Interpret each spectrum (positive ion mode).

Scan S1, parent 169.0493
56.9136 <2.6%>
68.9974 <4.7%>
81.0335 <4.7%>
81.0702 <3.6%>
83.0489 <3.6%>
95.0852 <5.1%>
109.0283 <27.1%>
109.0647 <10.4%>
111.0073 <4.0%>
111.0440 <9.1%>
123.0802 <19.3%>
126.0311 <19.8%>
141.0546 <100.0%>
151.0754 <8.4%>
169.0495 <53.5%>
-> The ion is C8H9O4+. Confidence 1.00. It comes off at 80 s.
Peak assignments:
  169.0495 C8H9O4+ precursor
  141.0546 C7H9O3+ (CO lost)
  126.0311 C6H6O3+•
  111.0440 C6H7O2+ (C2H2O2 lost)
  109.0283 C6H5O2+ (C2H4O2 lost)
  81.0335 C5H5O+ (C3H4O3 lost)
  68.9974 C3HO2+ (C5H8O2 lost)

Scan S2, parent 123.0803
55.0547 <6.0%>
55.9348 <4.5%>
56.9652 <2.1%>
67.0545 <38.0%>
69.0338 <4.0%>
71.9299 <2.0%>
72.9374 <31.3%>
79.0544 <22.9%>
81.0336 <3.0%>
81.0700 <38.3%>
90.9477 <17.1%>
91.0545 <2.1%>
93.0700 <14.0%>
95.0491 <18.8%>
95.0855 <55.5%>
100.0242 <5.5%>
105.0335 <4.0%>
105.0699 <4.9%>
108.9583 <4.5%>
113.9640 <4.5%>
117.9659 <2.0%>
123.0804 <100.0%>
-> The ion is C8H11O+. Confidence 1.00. It comes off at 80 s.
Peak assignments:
  123.0804 C8H11O+ precursor
  105.0699 C8H9+ (H2O lost)
  95.0855 C7H11+ (CO lost)
  95.0491 C6H7O+ (C2H4 lost)
  93.0700 C7H9+ (CH2O lost)
  81.0700 C6H9+ (C2H2O lost)
  81.0336 C5H5O+ (C3H6 lost)
  79.0544 C6H7+ (C2H4O lost)
  69.0338 C4H5O+ (C4H6 lost)
  67.0545 C5H7+ (C3H4O lost)
  55.0547 C4H7+ (C4H4O lost)

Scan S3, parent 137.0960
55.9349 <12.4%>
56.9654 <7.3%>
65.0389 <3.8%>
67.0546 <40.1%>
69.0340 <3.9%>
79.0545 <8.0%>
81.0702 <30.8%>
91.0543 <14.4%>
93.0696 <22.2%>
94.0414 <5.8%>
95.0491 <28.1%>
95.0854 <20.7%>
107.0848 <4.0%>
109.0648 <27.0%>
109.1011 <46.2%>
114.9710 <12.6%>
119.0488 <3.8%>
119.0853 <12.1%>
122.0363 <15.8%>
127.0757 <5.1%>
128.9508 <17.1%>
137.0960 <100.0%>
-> The ion is C9H13O+. Confidence 1.00. It comes off at 81 s.
Peak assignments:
  137.0960 C9H13O+ precursor
  119.0853 C9H11+ (H2O lost)
  109.1011 C8H13+ (CO lost)
  109.0648 C7H9O+ (C2H4 lost)
  107.0848 C8H11+ (CH2O lost)
  95.0854 C7H11+ (C2H2O lost)
  95.0491 C6H7O+ (C3H6 lost)
  94.0414 C6H6O+•
  93.0696 C7H9+ (C2H4O lost)
  91.0543 C7H7+ (C2H6O lost)
  81.0702 C6H9+ (C3H4O lost)
  79.0545 C6H7+ (C3H6O lost)
  69.0340 C4H5O+ (C5H8 lost)
  67.0546 C5H7+ (C4H6O lost)
  65.0389 C5H5+ (C4H8O lost)

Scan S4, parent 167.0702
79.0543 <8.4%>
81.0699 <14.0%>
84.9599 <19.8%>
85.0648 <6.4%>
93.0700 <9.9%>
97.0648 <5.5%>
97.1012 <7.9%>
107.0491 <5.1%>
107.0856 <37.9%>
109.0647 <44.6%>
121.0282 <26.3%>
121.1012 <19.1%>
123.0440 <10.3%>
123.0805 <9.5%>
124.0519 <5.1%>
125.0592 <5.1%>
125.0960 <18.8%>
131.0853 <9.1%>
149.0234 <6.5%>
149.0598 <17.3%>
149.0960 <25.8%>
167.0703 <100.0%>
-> The ion is C9H11O3+. Confidence 1.00. It comes off at 86 s.
Peak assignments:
  167.0703 C9H11O3+ precursor
  149.0598 C9H9O2+ (H2O lost)
  125.0592 C7H9O2+ (C2H2O lost)
  124.0519 C7H8O2+•
  123.0805 C8H11O+ (CO2 lost)
  123.0440 C7H7O2+ (C2H4O lost)
  121.0282 C7H5O2+ (C2H6O lost)
  109.0647 C7H9O+ (C2H2O2 lost)
  107.0491 C7H7O+ (C2H4O2 lost)
  97.0648 C6H9O+ (C3H2O2 lost)
  93.0700 C7H9+ (C2H2O3 lost)
  85.0648 C5H9O+ (C4H2O2 lost)
  81.0699 C6H9+ (C3H2O3 lost)
  79.0543 C6H7+ (C3H4O3 lost)

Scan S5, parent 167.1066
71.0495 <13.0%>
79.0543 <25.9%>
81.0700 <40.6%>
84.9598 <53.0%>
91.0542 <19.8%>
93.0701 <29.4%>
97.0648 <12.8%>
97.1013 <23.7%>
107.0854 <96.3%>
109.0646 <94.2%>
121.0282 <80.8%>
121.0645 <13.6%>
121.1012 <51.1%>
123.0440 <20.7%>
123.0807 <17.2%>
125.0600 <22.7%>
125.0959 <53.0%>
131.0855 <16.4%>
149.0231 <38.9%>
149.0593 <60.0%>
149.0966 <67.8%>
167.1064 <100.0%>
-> The ion is C10H15O2+. Confidence 1.00. It comes off at 87 s.
Peak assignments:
  167.1064 C10H15O2+ precursor
  149.0966 C10H13O+ (H2O lost)
  131.0855 C10H11+ (2 H2O lost)
  125.0959 C8H13O+ (C2H2O lost)
  125.0600 C7H9O2+ (C3H6 lost)
  123.0807 C8H11O+ (C2H4O lost)
  123.0440 C7H7O2+ (C3H8 lost)
  121.0645 C8H9O+ (C2H6O lost)
  109.0646 C7H9O+ (C3H6O lost)
  107.0854 C8H11+ (C2H4O2 lost)
  97.1013 C7H13+ (C3H2O2 lost)
  97.0648 C6H9O+ (C4H6O lost)
  93.0701 C7H9+ (C3H6O2 lost)
  91.0542 C7H7+ (C3H8O2 lost)
  81.0700 C6H9+ (C4H6O2 lost)
  79.0543 C6H7+ (C4H8O2 lost)
  71.0495 C4H7O+ (C6H8O lost)

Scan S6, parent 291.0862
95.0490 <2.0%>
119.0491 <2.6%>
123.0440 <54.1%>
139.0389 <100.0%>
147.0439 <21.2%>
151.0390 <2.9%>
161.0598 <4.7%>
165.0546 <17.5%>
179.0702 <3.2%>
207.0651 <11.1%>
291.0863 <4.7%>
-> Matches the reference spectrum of epicatechin. Formula C15H14O6, ion [M+H]+, structure Oc1cc(O)c2c(c1)OC(c1ccc(O)c(O)c1)C(O)C2. Alternative with the same formula: 3`,4,4`,5,7-Pentahydroxyflavan (Oc1cc(O)c2c(c1)OC(c1ccc(O)c(O)c1)CC2O). It comes off at 94 s.
Peak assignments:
  291.0863 C15H15O6+ precursor
  207.0651 C11H11O4+ (C4H4O2 lost)
  179.0702 C10H11O3+ (C5H4O3 lost)
  165.0546 C9H9O3+ (C6H6O3 lost)
  161.0598 C10H9O2+ (C5H6O4 lost)
  151.0390 C8H7O3+ (C7H8O3 lost)
  147.0439 C9H7O2+ (C6H8O4 lost)
  139.0389 C7H7O3+ (C8H8O3 lost)
  123.0440 C7H7O2+ (C8H8O4 lost)
  119.0491 C8H7O+ (C7H8O5 lost)
  95.0490 C6H7O+ (C9H8O5 lost)

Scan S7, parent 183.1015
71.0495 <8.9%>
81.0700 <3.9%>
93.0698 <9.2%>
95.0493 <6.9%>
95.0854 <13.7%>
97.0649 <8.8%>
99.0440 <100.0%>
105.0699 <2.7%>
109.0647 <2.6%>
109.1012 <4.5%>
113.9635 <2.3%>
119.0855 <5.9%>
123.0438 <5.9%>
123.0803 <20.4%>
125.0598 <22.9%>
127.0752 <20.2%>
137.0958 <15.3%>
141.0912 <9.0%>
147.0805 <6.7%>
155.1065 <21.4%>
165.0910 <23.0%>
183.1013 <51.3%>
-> The ion is C10H15O3+. Confidence 1.00. It comes off at 98 s.
Peak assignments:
  183.1013 C10H15O3+ precursor
  165.0910 C10H13O2+ (H2O lost)
  155.1065 C9H15O2+ (CO lost)
  147.0805 C10H11O+ (2 H2O lost)
  141.0912 C8H13O2+ (C2H2O lost)
  137.0958 C9H13O+ (CH2O2 lost)
  127.0752 C7H11O2+ (C3H4O lost)
  125.0598 C7H9O2+ (C3H6O lost)
  123.0803 C8H11O+ (C2H4O2 lost)
  123.0438 C7H7O2+ (C3H8O lost)
  119.0855 C9H11+ (CH2O2 + H2O lost)
  109.1012 C8H13+ (C2H2O3 lost)
  99.0440 C5H7O2+ (C5H8O lost)
  97.0649 C6H9O+ (C4H6O2 lost)
  95.0854 C7H11+ (C3H4O3 lost)
  95.0493 C6H7O+ (C4H8O2 lost)
  93.0698 C7H9+ (C3H6O3 lost)
  71.0495 C4H7O+ (C6H8O2 lost)

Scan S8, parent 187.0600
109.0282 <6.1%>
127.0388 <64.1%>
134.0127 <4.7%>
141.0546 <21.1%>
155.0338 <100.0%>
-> Ion C8H11O5+, likely [M+H]+ of C8H10O5; structure open. Confidence 0.97. It comes off at 100 s.
Peak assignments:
  155.0338 C7H7O4+ (CH4O lost)
  141.0546 C7H9O3+ (CH2O2 lost)
  127.0388 C6H7O3+ (C2H4O2 lost)
  109.0282 C6H5O2+ (C2H6O3 lost)
Structure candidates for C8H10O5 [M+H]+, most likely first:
  5,6-dimethoxybenzene-1,2,4-triol, COc1c(O)cc(O)c(O)c1OC (0.08)
  3,6-dimethoxybenzene-1,2,4-triol, COc1cc(O)c(OC)c(O)c1O (in silico) (0.07)
  2,4-dimethoxybenzene-1,3,5-triol, COc1c(O)cc(O)c(OC)c1O (0.04)
  4R-Talactone B, COC(=O)CC1=C(O)C(=O)OC1C (0.04)
  other (0.77)

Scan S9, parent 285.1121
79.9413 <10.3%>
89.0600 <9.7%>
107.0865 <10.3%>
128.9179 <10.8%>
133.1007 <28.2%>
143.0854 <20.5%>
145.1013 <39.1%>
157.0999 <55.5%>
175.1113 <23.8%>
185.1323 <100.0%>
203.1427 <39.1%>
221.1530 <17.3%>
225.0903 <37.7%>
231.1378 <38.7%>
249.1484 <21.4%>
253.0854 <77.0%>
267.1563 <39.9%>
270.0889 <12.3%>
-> The ion is C17H17O4+. Confidence 0.92. It comes off at 100 s.
Peak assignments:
  270.0889 C16H14O4+•
  253.0854 C16H13O3+ (CH4O lost)
  225.0903 C15H13O2+ (C2H4O2 lost)
  185.1323 C14H17+ (C3O4 lost)
  143.0854 C11H11+ (C6H6O4 lost)

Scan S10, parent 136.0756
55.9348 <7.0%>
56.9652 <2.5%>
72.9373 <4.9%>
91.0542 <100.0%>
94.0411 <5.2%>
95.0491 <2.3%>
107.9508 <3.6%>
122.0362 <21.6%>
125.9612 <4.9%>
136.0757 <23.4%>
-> The ion is C8H10NO+. Confidence 1.00. It comes off at 101 s.
Peak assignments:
  136.0757 C8H10NO+ precursor
  91.0542 C7H7+ (CH3NO lost)

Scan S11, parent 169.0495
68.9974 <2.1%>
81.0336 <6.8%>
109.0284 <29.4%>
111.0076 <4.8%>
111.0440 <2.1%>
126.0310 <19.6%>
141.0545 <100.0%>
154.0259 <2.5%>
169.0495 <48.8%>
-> Ion C8H9O4+, likely [M+H]+ of C8H8O4; structure open. Confidence 0.85. It comes off at 103 s.
Peak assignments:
  169.0495 C8H9O4+ precursor
  141.0545 C7H9O3+ (CO lost)
  126.0310 C6H6O3+•
  111.0076 C5H3O3+ (C3H6O lost)
  109.0284 C6H5O2+ (C2H4O2 lost)
  81.0336 C5H5O+ (C3H4O3 lost)
Structure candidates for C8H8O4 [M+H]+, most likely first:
  2,6-Dimethoxyquinone, COC1=CC(=O)C=C(OC)C1=O (0.30)
  2,5-Dimethoxy-1,4-benzoquinone, COC1=CC(=O)C(OC)=CC1=O (0.17)
  4,5-dimethoxycyclohexa-3,5-diene-1,2-dione, COC1=CC(=O)C(=O)C=C1OC (0.09)
  3,5-dimethoxycyclohexa-3,5-diene-1,2-dione, COC1=CC(=O)C(=O)C(OC)=C1 (0.05)
  other (0.39)

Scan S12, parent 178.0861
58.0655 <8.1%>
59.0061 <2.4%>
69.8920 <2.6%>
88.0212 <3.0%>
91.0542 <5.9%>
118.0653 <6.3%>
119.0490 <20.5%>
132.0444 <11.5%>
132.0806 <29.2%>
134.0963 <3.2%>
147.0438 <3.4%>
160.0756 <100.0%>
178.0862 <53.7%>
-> The ion is C10H12NO2+. Confidence 1.00. It comes off at 104 s.
Peak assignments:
  178.0862 C10H12NO2+ precursor
  160.0756 C10H10NO+ (H2O lost)
  132.0806 C9H10N+ (CH2O2 lost)
  132.0444 C8H6NO+ (C2H6O lost)
  119.0490 C8H7O+ (C2H5NO lost)
  118.0653 C8H8N+ (C2H4O2 lost)
  91.0542 C7H7+ (C3H5NO2 lost)
  58.0655 C3H8N+ (C7H4O2 lost)
Structure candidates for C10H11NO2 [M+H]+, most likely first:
  5-Hydroxytryptophol, OCCc1c[nH]c2ccc(O)cc12 (0.08)
  2-(1H-indol-3-yl)ethane-1,1-diol, OC(O)Cc1c[nH]c2ccccc12 (0.04)
  other (0.88)

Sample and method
Source given for the study: environmental samples
Instrument: Q Exactive
Sample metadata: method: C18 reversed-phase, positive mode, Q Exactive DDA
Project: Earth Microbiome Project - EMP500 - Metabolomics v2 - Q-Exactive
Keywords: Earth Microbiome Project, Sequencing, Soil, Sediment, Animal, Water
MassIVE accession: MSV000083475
